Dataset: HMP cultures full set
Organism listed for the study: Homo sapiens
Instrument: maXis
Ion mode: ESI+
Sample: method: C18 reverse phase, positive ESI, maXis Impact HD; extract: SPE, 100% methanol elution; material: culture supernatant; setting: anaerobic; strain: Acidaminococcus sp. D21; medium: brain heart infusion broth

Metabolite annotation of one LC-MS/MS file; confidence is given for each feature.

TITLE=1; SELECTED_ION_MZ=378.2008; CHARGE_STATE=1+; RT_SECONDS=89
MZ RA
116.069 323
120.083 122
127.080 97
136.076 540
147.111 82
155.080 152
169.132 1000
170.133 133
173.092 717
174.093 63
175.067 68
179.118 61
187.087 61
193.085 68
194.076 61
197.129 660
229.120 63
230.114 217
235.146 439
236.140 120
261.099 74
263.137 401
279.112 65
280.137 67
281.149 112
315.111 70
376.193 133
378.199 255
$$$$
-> Ion C19H28N3O5+, likely [M+H]+ of C19H27N3O5; structure open. Estimated probability 0.93.
Structure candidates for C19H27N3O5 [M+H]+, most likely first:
- Val-Tyr-Pro, CC(C)C(N)C(=O)NC(Cc1ccc(O)cc1)C(=O)N1CCCC1C(=O)O (10%)
- something else (90%)
Peaks:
- 136.076 C8H10NO+
- 155.080 C7H11N2O2+
- 169.132 C9H17N2O+
- 173.092 C7H13N2O3+
- 179.118 C10H15N2O+
- 187.087 C11H11N2O+
- 193.085 C11H13O3+
- 194.076 C5H12N3O5+
- 197.129 C10H17N2O2+
- 235.146 C18H19+
- 263.137 C14H19N2O3+
- 279.112 C17H15N2O2+ loss of C2H13NO3
- 281.149 C14H21N2O4+ loss of C5H7NO

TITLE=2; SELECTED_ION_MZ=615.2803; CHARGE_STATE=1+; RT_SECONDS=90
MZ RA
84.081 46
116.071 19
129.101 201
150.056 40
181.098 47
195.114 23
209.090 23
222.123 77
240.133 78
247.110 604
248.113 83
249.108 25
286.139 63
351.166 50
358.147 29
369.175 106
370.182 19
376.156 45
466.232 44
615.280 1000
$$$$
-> Ion C26H43N6O9S+, likely [M+H]+ of C26H42N6O9S; structure open. Class: Polypeptides. Estimated probability 0.93.
Structure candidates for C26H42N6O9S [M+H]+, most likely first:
- CSCCC(NC(=O)C1CCCN1C(=O)C(CCC(=O)O)NC(=O)C(CCCCN)NC(=O)C1CCC(=O)N1)C(=O)O (in silico) (23%)
- something else (77%)
Peaks:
- 84.081 C5H10N+
- 181.098 C9H13N2O2+
- 222.123 C11H16N3O2+
- 240.133 C11H18N3O3+
- 286.139 C12H20N3O5+
- 615.280 C26H43N6O9S+ (precursor)

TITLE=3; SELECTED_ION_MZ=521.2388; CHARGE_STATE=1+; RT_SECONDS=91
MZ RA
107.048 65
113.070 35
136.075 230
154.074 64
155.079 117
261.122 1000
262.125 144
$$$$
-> The ion is C28H33N4O6+. Class: Carboxylic acids and derivatives. Estimated probability 1.00.
Peaks:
- 136.075 C8H10NO+
- 261.122 C14H17N2O3+

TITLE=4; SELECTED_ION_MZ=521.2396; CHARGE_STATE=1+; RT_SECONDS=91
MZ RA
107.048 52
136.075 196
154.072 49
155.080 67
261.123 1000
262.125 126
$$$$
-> The ion is C28H33N4O6+. Class: Carboxylic acids and derivatives. Estimated probability 1.00.
Peaks:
- 107.048 C7H7O+
- 136.075 C8H10NO+
- 155.080 C7H11N2O2+
- 261.123 C14H17N2O3+

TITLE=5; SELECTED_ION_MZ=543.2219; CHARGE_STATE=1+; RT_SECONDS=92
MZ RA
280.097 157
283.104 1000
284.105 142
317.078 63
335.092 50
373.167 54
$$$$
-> The ion is C28H32N4NaO6+. Class: Carboxylic acids and derivatives. Estimated probability 0.98.
Peaks:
- 280.097 C17H14NO3+
- 335.092 C20H15O5+

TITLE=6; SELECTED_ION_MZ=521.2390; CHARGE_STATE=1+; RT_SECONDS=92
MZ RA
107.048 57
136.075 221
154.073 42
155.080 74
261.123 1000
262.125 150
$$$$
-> The ion is C28H33N4O6+. Class: Carboxylic acids and derivatives. Estimated probability 1.00.
Peaks:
- 136.075 C8H10NO+
- 155.080 C7H11N2O2+
- 261.123 C14H17N2O3+

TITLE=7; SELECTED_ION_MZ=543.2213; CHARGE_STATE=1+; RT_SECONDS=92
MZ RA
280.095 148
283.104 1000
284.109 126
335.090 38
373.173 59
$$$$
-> The ion is C28H32N4NaO6+. Class: Carboxylic acids and derivatives. Estimated probability 0.98.

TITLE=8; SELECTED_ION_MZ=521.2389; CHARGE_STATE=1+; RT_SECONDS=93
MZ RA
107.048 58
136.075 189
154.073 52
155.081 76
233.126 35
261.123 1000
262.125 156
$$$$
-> The ion is C28H33N4O6+. Class: Carboxylic acids and derivatives. Estimated probability 1.00.
Peaks:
- 107.048 C7H7O+
- 136.075 C8H10NO+
- 155.081 C7H11N2O2+
- 261.123 C14H17N2O3+

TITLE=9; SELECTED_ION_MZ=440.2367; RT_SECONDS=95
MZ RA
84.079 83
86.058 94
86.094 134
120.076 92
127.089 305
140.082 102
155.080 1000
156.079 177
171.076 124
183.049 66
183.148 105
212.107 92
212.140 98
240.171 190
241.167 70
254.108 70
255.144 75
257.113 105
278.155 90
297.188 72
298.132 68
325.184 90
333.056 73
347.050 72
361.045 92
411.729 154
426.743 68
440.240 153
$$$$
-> Unassigned.

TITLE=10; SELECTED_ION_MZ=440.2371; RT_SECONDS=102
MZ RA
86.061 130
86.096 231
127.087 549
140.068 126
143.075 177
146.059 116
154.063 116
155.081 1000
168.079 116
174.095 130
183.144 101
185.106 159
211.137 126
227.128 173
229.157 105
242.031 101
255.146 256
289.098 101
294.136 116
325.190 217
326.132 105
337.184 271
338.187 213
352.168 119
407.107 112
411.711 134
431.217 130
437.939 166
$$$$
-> No annotation.

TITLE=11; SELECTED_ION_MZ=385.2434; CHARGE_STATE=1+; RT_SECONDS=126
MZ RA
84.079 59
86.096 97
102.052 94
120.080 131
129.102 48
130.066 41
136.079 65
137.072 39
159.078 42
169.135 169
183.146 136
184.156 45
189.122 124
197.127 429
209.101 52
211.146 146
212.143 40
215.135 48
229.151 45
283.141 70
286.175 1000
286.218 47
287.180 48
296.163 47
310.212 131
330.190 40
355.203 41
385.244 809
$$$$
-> Ion C18H33N4O5+, likely [M+H]+ of C18H32N4O5; structure open. Class: Polypeptides. Estimated probability 0.92.
Structure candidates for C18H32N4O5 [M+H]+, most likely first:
- CC(C)CC(NC(=O)C1CCCN1C(=O)C(N)C(C)C)C(=O)NCC(=O)O (in silico) (7%)
- CCC(C)C(NC(=O)C1CCCN1C(=O)C(N)C(C)C)C(=O)NCC(=O)O (in silico) (4%)
- something else (89%)
Peaks:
- 86.096 C5H12N+
- 120.080 C8H10N+
- 129.102 C6H13N2O+
- 130.066 C9H8N+
- 189.122 C8H17N2O3+
- 197.127 C10H17N2O2+
- 286.175 C13H24N3O4+ loss of C5H9NO
- 310.212 C16H28N3O3+ loss of C2H5NO2
- 385.244 C18H33N4O5+ (precursor)

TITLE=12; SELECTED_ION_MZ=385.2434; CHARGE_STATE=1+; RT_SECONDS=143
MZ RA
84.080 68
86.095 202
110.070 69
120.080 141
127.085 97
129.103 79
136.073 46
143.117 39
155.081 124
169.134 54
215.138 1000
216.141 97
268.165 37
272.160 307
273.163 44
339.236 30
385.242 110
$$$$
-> Ion C18H33N4O5+, likely [M+H]+ of C18H32N4O5; structure open. Class: Polypeptides. Estimated probability 0.95.
Structure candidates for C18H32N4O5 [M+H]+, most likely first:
- CCC(C)C(N)C(=O)NCC(=O)N1CCCC1C(=O)NC(C(=O)O)C(C)C (in silico) (11%)
- CC(C)CC(N)C(=O)NCC(=O)N1CCCC1C(=O)NC(C(=O)O)C(C)C (in silico) (11%)
- something else (78%)
Peaks:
- 84.080 C5H10N+
- 86.095 C5H12N+
- 110.070 C5H8N3+
- 120.080 C8H10N+
- 129.103 C6H13N2O+
- 155.081 C7H11N2O2+
- 169.134 C9H17N2O+
- 215.138 C10H19N2O3+
- 272.160 C12H22N3O4+
- 385.242 C18H33N4O5+ (precursor)

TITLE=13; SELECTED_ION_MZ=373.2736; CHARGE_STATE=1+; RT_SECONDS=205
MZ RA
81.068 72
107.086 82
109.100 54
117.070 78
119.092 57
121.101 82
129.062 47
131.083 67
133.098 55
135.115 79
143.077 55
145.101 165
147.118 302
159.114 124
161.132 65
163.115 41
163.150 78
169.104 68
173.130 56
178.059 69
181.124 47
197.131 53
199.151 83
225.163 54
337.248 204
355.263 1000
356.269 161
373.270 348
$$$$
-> The ion is C24H37O3+. Class: Steroids and steroid derivatives. Estimated probability 0.99.
Peaks:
- 107.086 C8H11+
- 109.100 C8H13+
- 117.070 C9H9+
- 121.101 C9H13+
- 145.101 C11H13+
- 147.118 C11H15+
- 161.132 C12H17+
- 197.131 C15H17+
- 225.163 C17H21+
- 355.263 C24H35O2+ loss of H2O
- 373.270 C24H37O3+ (precursor)

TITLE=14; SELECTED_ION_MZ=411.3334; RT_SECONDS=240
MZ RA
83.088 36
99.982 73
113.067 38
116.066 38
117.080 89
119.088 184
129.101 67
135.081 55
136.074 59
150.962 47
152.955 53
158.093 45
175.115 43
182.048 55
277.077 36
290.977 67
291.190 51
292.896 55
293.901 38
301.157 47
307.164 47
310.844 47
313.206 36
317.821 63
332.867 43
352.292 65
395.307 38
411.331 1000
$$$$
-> Unknown.

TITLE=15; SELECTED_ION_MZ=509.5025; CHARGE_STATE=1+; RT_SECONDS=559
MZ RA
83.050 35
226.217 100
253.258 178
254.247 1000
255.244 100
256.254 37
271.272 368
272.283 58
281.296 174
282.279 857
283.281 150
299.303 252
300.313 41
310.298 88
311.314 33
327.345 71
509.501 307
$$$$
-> Ion C32H65N2O2+, likely [M+H]+ of C32H64N2O2; structure open. Class: Fatty Acyls. Estimated probability 0.93.
Structure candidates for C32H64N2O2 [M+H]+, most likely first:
- N-[2-(tetradecanoylamino)ethyl]hexadecanamide, CCCCCCCCCCCCCCCC(=O)NCCNC(=O)CCCCCCCCCCCCC (50%)
- something else (50%)
Peaks:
- 226.217 C14H28NO+
- 254.247 C16H32NO+
- 255.244 C15H31N2O+
- 271.272 C16H35N2O+
- 281.296 C18H37N2+
- 282.279 C18H36NO+
- 299.303 C18H39N2O+
- 509.501 C32H65N2O2+ (precursor)

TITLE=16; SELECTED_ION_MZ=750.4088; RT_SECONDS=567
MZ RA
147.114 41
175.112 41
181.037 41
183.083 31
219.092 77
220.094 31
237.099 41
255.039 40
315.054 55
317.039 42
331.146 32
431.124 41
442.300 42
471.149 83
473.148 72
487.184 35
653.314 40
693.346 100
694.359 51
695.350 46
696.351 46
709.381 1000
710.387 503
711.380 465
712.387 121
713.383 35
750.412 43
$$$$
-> Unknown.

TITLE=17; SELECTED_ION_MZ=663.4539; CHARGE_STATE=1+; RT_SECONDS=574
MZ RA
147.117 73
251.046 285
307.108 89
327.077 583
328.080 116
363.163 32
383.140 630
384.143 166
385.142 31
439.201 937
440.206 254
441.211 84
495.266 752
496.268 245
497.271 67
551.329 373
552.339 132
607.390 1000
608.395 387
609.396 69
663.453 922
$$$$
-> Level 2: Tris(2,4-di-tert-butylphenyl)phosphate | C42H63O4P | [M+H]+ | CC(C)(C)c1ccc(OP(=O)(Oc2ccc(C(C)(C)C)cc2C(C)(C)C)Oc2ccc(C(C)(C)C)cc2C(C)(C)C)c(C(C)(C)C)c1. (Organic acids and derivatives > Organic phosphoric acids and derivatives).
Peaks:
- 383.140 C22H24O4P+
- 439.201 C26H32O4P+
- 495.266 C30H40O4P+
- 551.329 C34H48O4P+
- 607.390 C38H56O4P+ loss of C4H8
- 663.453 C42H64O4P+ (precursor)

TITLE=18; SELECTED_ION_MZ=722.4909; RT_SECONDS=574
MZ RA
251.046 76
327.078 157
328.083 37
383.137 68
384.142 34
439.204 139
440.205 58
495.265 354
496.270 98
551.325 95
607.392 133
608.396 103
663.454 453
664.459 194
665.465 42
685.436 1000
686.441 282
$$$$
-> Unassigned.

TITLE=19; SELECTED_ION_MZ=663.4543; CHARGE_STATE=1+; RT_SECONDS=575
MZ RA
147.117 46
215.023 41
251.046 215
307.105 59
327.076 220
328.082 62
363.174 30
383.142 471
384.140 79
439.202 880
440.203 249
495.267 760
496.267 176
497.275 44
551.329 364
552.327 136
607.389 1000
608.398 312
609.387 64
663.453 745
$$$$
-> [M+H]+ of Tris(2,4-di-tert-butylphenyl)phosphate (C42H63O4P); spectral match. c1(C(C)(C)C)cc(C(C)(C)C)ccc1OP(=O)(Oc1ccc(C(C)(C)C)cc1C(C)(C)C)Oc1ccc(C(C)(C)C)cc1C(C)(C)C. Belongs to Organic acids and derivatives > Organic phosphoric acids and derivatives. Possibly an in-source product of 18.
Peaks:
- 327.076 C18H16O4P+
- 383.142 C22H24O4P+
- 439.202 C26H32O4P+
- 495.267 C30H40O4P+
- 551.329 C34H48O4P+
- 607.389 C38H56O4P+ loss of C4H8
- 608.398 C38H57O4P+•
- 663.453 C42H64O4P+ (precursor)
